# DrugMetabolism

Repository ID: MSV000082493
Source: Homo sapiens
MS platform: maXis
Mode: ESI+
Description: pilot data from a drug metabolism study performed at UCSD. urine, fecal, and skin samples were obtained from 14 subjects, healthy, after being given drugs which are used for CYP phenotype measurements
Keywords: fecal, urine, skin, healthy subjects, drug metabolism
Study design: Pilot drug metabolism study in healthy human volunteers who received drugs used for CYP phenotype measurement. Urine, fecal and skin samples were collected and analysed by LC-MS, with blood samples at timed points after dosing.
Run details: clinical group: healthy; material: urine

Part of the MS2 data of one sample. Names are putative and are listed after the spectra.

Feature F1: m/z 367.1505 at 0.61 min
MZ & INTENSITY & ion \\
156.0804 & 14 &  \\
188.0672 & 16 &  \\
202.0836 & 18 &  \\
205.0963 & 13 & C11H13N2O2+ \\
229.0953 & 18 & C13H13N2O2+ \\
230.0817 & 70 & C16H10N2+• \\
231.0854 & 12 &  \\
247.1078 & 75 & C13H15N2O3+ \\
258.1129 & 14 &  \\
276.1231 & 27 &  \\
314.1017 & 14 &  \\
332.1107 & 33 & C17H18NO6+ (H2O + NH3 lost) \\
350.1244 & 31 &  \\
367.1505 & 100 & C17H23N2O7+ (precursor) \\
Feature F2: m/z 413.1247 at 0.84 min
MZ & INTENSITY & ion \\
97.0240 & 28 &  \\
130.0462 & 15 &  \\
136.0587 & 100 &  \\
137.0610 & 16 &  \\
162.0150 & 17 &  \\
200.0332 & 9 &  \\
214.0524 & 5 & C9H12NO3S+ \\
218.0458 & 10 &  \\
227.0960 & 5 & C9H15N4OS+ \\
242.0536 & 6 &  \\
260.0541 & 8 &  \\
278.0713 & 8 &  \\
413.1250 & 33 & C15H21N6O6S+ (precursor) \\
Feature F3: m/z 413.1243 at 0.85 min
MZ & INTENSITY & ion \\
97.0235 & 10 &  \\
130.0476 & 7 &  \\
136.0587 & 100 &  \\
162.0183 & 11 &  \\
190.0544 & 5 &  \\
218.0472 & 10 & C8H12NO4S+ \\
242.0411 & 5 & C8H8N3O6+ \\
260.0560 & 11 &  \\
278.0696 & 8 &  \\
411.1850 & 4 &  \\
413.1236 & 26 & C15H21N6O6S+ (precursor) \\
Feature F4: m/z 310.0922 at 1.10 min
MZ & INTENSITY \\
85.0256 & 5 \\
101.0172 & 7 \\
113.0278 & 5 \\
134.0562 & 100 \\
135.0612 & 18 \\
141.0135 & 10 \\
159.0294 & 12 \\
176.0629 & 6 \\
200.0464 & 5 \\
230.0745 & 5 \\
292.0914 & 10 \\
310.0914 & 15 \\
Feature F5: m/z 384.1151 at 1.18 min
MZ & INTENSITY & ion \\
136.0627 & 5 &  \\
252.0712 & 100 & C9H10N5O4+ \\
253.0720 & 13 &  \\
384.1163 & 60 & C14H18N5O8+ (precursor) \\
Feature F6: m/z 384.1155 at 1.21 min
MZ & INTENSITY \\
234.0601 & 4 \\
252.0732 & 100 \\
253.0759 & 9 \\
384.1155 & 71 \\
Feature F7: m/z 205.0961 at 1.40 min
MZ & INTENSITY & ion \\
146.0575 & 20 &  \\
159.0898 & 5 &  \\
188.0694 & 100 & C11H10NO2+ (NH3 lost) \\
189.0721 & 7 &  \\
205.0961 & 12 & C11H13N2O2+ (precursor) \\
Feature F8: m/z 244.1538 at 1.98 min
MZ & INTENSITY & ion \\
83.0441 & 5 &  \\
85.0237 & 22 &  \\
185.0795 & 45 & C9H13O4+ (C3H9N lost) \\
186.0825 & 7 &  \\
188.0695 & 6 &  \\
244.1535 & 100 & C12H22NO4+ (precursor) \\
Feature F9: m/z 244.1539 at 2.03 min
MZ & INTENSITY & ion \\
83.0430 & 7 &  \\
85.0241 & 28 &  \\
86.0267 & 3 &  \\
129.0704 & 2 &  \\
144.0977 & 3 &  \\
156.0869 & 2 &  \\
185.0798 & 37 & C9H13O4+ (C3H9N lost) \\
186.0824 & 4 &  \\
202.0740 & 2 &  \\
205.0655 & 2 &  \\
244.1540 & 100 & C12H22NO4+ (precursor) \\
Feature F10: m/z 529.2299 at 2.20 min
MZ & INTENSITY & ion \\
129.0629 & 5 &  \\
130.0467 & 31 &  \\
147.0740 & 5 &  \\
247.1072 & 5 & C13H15N2O3+ \\
248.0915 & 10 & C13H14NO4+ \\
265.1179 & 100 & C13H17N2O4+ \\
266.1210 & 15 &  \\
Feature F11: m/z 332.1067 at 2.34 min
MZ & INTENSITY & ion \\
123.0646 & 1 &  \\
135.0513 & 6 &  \\
138.0880 & 3 &  \\
149.0570 & 8 & C7H7N3O+• \\
152.0679 & 1 &  \\
166.0819 & 2 &  \\
167.0925 & 2 &  \\
198.0573 & 28 & C9H12NO2S+ \\
199.0591 & 3 &  \\
284.1017 & 1 & C15H14N3O3+ (CH4S lost) \\
299.1260 & 5 & C16H17N3O3+• \\
330.0894 & 2 &  \\
330.1405 & 2 &  \\
332.1067 & 100 & C16H18N3O3S+ (precursor) \\
Feature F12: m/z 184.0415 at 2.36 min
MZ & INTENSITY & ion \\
104.0441 & 5 &  \\
106.0672 & 5 &  \\
110.0015 & 6 &  \\
138.9959 & 8 &  \\
141.9504 & 12 &  \\
156.0552 & 7 &  \\
157.0137 & 5 &  \\
159.9680 & 7 &  \\
166.0312 & 100 & C8H8NOS+ (H2O lost) \\
167.0226 & 9 &  \\
172.9738 & 6 &  \\
173.0220 & 8 &  \\
179.0398 & 7 &  \\
184.0405 & 21 & C8H10NO2S+ (precursor) \\
Feature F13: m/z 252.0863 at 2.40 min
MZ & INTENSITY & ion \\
145.0256 & 16 &  \\
177.0530 & 100 & C10H9O3+ (C2H5NO2 lost) \\
178.0567 & 11 &  \\
Feature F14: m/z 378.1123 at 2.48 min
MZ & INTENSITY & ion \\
149.0676 & 21 &  \\
150.0521 & 10 &  \\
168.0639 & 20 & C8H10NO3+ \\
179.0254 & 5 &  \\
183.0875 & 18 & C9H13NO3+• \\
200.0905 & 16 & C9H14NO4+ \\
212.0366 & 21 & C9H10NO3S+ \\
230.0472 & 100 & C9H12NO4S+ \\
231.0491 & 8 &  \\
378.1101 & 6 & C17H20N3O5S+ (precursor) \\
Feature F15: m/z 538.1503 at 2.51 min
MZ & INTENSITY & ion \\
151.0986 & 26 & C9H13NO+• \\
166.0856 & 8 & C9H12NO2+ \\
168.0989 & 12 &  \\
196.0416 & 14 & C9H10NO2S+ \\
196.0950 & 6 &  \\
214.0529 & 25 & C9H12NO3S+ \\
343.1251 & 18 & C22H19N2S+ \\
360.1327 & 24 &  \\
390.0865 & 100 & C18H18N2O6S+• \\
391.0883 & 27 &  \\
392.0765 & 7 &  \\
535.2344 & 6 &  \\
536.1296 & 6 &  \\
538.1489 & 32 & C23H28N3O10S+ (precursor) \\
Feature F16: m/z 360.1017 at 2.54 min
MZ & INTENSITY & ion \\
149.0685 & 21 &  \\
150.0538 & 2 & C8H8NO2+ \\
150.0672 & 2 &  \\
180.0122 & 1 &  \\
180.0332 & 3 &  \\
180.0637 & 2 &  \\
181.0709 & 3 &  \\
212.0363 & 18 & C9H10NO3S+ \\
213.0395 & 2 &  \\
326.1134 & 2 & C17H16N3O4+ (H2S lost) \\
327.1209 & 13 & C17H17N3O4+• \\
328.1237 & 2 &  \\
358.0848 & 2 &  \\
360.1015 & 100 & C17H18N3O4S+ (precursor) \\
Feature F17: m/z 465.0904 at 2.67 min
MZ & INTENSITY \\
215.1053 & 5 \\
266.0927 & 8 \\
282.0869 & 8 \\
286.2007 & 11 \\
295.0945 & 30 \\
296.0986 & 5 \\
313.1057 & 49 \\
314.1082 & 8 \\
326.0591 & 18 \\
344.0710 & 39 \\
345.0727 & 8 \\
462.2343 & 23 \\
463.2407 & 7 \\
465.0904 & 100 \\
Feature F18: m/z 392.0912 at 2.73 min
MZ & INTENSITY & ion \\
148.0607 & 4 & C5H10NO4+ \\
149.0694 & 17 & C8H9N2O+ \\
150.0530 & 5 &  \\
166.0302 & 4 &  \\
180.0644 & 4 & C9H10NO3+ \\
181.0717 & 5 & C9H11NO3+• \\
184.0388 & 6 &  \\
195.0209 & 10 & C8H7N2O2S+ \\
198.0742 & 20 & C9H12NO4+ \\
199.0774 & 2 &  \\
244.0283 & 7 & C12H8N2O2S+• \\
328.1294 & 18 & C17H18N3O4+ (O2S lost) \\
329.1337 & 3 &  \\
392.0915 & 100 & C17H18N3O6S+ (precursor) \\
Feature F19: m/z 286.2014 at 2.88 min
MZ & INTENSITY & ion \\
85.0236 & 14 &  \\
86.0269 & 1 &  \\
97.0971 & 1 &  \\
125.0929 & 1 &  \\
144.0993 & 1 &  \\
227.1271 & 15 & C12H19O4+ (C3H9N lost) \\
228.1299 & 2 &  \\
286.2013 & 100 & C15H28NO4+ (precursor) \\
Feature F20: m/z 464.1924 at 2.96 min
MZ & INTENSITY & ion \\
203.0692 & 27 & C12H11O3+ \\
204.0729 & 5 &  \\
288.1595 & 100 & C17H22NO3+ \\
289.1629 & 15 &  \\
464.1920 & 81 & C23H30NO9+ (precursor) \\

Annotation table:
F1 (367.1505): C17H22N2O7, [M+H]+: Tryptophan 2-C-mannoside or an isomer (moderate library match). C(=O)(O)C(N)Cc1c(C2OC(CO)C(O)C(O)C2O)[nH]c2ccccc12
F2 (413.1247): Ion C15H21N6O6S+, likely [M+H]+ of C15H20N6O6S; structure open.
Chance of each structure for C15H20N6O6S [M+H]+: CC(=O)NC(CSCC1OC(n2cnc3c(N)ncnc32)C(O)C1O)C(=O)O (in silico) (22%) | other (78%)
F3 (413.1243): Ion C15H21N6O6S+, likely [M+H]+ of C15H20N6O6S; structure open.
Chance of each structure for C15H20N6O6S [M+H]+: CC(=O)NC(CSCC1OC(n2cnc3c(N)ncnc32)C(O)C1O)C(=O)O (in silico) (21%) | other (79%)
F4 (310.0922): Ion formula C14H16NO7+; adduct and structure open.
F5 (384.1151): Formula C14H17N5O8, ion [M+H]+. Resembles S-N6-succinyladenosine (O=C(O)CC(Nc1ncnc2c1ncn2C1OC(CO)C(O)C1O)C(=O)O) but not peak for peak; possibly an isomer.
F6 (384.1155): [M+H]+, C14H17N5O8, C(C(=O)O)C(Nc1ncnc2c1ncn2C1OC(CO)C(O)C1O)C(=O)O, S-N6-succinyladenosine [level 2]
F7 (205.0961): [M+H]+, C11H12N2O2, NC(Cc1c[nH]c2ccccc12)C(=O)O, Tryptophan [level 2] Could also be O=C(O)CNCc1c[nH]c2ccccc12.
F8 (244.1538): Ion formula C12H22NO4+; adduct and structure open.
F9 (244.1539): Ion formula C12H22NO4+; adduct and structure open.
F10 (529.2299): Ion formula C26H33N4O8+; adduct and structure open. Likely class: Carboxylic acids and derivatives.
F11 (332.1067): Ion C16H18N3O3S+, likely [M+H]+ of C16H17N3O3S; structure open. Likely class: Benzimidazoles.
Chance of each structure for C16H17N3O3S [M+H]+: COc1c(CO)cnc(CSc2nc3ccc(O)cc3[nH]2)c1C (in silico) (15%) | COc1c(C)cnc(CSc2nc3ccc(O)cc3[nH]2)c1OC (8%) | other (77%)
F12 (184.0415): Ion formula C8H10NO2S+; adduct and structure open. Possibly formed in the source.
F13 (252.0863): Ion formula C12H14NO5+; adduct and structure open.
F14 (378.1123): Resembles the [M+H]+ spectrum of 5-hydroxyomeprazole (COc1ccc2[nH]c(S(=O)Cc3ncc(CO)c(OC)c3C)nc2c1, m/z 362.1169); the precursor differs by +O. 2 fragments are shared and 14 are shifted. So [M+H]+ of C17H19N3O5S. Most simply an extra oxygen (hydroxylated or oxidized form), position undetermined.
F15 (538.1503): Level 3: C23H27N3O10S | [M+H]+ | OC1C(OCc2cnc(CS(=O)c3nc4cc(OC)ccc4[nH]3)c(C)c2OC)OC(C(=O)O)C(O)C1O or isomer
F16 (360.1017): Level 2: Omeprazole sulfide 5-carboxylic acid | C17H17N3O4S | [M+H]+ | COc1ccc2[nH]c(SCc3ncc(C(=O)O)c(OC)c3C)nc2c1 Stereochemistry is not determined.
F17 (465.0904): No annotation.
F18 (392.0912): Ion C17H18N3O6S+, likely [M+H]+ of C17H17N3O6S; structure open. Likely class: Benzimidazoles.
Chance of each structure for C17H17N3O6S [M+H]+: COc1ccc2nc(S(=O)(=O)Cc3ncc(C(=O)O)c(OC)c3C)[nH]c2c1 (in silico) (17%) | other (83%)
F19 (286.2014): Lipid CAR 8:1 (C15H27NO4, [M+H]+), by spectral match. Double-bond position and branching are not determined.
F20 (464.1924): Ion C23H30NO9+, likely [M+H]+ of C23H29NO9; structure open.
Chance of each structure for C23H29NO9 [M+H]+: COc1cc(C=CC=CC(=O)N2CCCCC2)ccc1OC1OC(C(=O)O)C(O)C(O)C1O (in silico) (20%) | other (80%)
